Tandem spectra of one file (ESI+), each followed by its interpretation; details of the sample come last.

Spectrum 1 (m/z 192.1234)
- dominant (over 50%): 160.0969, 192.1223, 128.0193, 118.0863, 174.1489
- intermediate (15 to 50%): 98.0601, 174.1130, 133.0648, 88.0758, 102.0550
C8H18NO4+; most likely C8H17NO4 as [M+H]+. No structure assigned. Confidence 0.92. RT = 0.7 min.
Annotated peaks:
  88.0758 C4H10NO+ (loss of C4H8O3)
  98.0601 C5H8NO+ (loss of C3H10O3)
  102.0550 C4H8NO2+ (loss of C4H10O2)
  118.0863 C5H12NO2+ (loss of C3H6O2)
  160.0969 C7H14NO3+ (loss of CH4O)
  174.1130 C8H16NO3+ (loss of H2O)
  192.1223 C8H18NO4+ (precursor)

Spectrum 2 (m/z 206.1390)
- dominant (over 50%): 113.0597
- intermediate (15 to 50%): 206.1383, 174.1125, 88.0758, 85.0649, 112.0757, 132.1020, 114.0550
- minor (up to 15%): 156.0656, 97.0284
Composition C9H20NO4+; not identified further. Confidence 1.00. RT = 0.9 min.
Annotated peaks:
  85.0649 C5H9O+ (loss of C4H11NO3)
  88.0758 C4H10NO+ (loss of C5H10O3)
  97.0284 C5H5O2+ (loss of C4H15NO2)
  112.0757 C6H10NO+ (loss of C3H10O3)
  113.0597 C6H9O2+ (loss of C3H11NO2)
  132.1020 C6H14NO2+ (loss of C3H6O2)
  174.1125 C8H16NO3+ (loss of CH4O)
  206.1383 C9H20NO4+ (precursor)

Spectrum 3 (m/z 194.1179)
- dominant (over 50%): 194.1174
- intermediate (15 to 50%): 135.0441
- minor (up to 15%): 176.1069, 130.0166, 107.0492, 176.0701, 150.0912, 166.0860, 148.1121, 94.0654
Composition C11H16NO2+; not identified further. Confidence 1.00. RT = 0.7 min.
Annotated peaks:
  107.0492 C7H7O+ (loss of C4H9NO)
  135.0441 C8H7O2+ (loss of C3H9N)
  176.1069 C11H14NO+ (loss of H2O)
  194.1174 C11H16NO2+ (precursor)

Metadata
Source given for the study: environmental samples
MS platform: Q Exactive
Study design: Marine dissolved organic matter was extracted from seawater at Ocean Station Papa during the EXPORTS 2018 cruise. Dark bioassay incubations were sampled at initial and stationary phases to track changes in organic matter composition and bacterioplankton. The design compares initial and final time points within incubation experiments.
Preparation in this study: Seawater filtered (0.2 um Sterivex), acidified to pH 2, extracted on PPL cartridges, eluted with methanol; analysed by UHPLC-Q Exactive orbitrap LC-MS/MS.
Run details: material: seawater dissolved organic matter extract; setting: dark incubation experiment; extract: PPL solid-phase extraction, methanol eluate
Study: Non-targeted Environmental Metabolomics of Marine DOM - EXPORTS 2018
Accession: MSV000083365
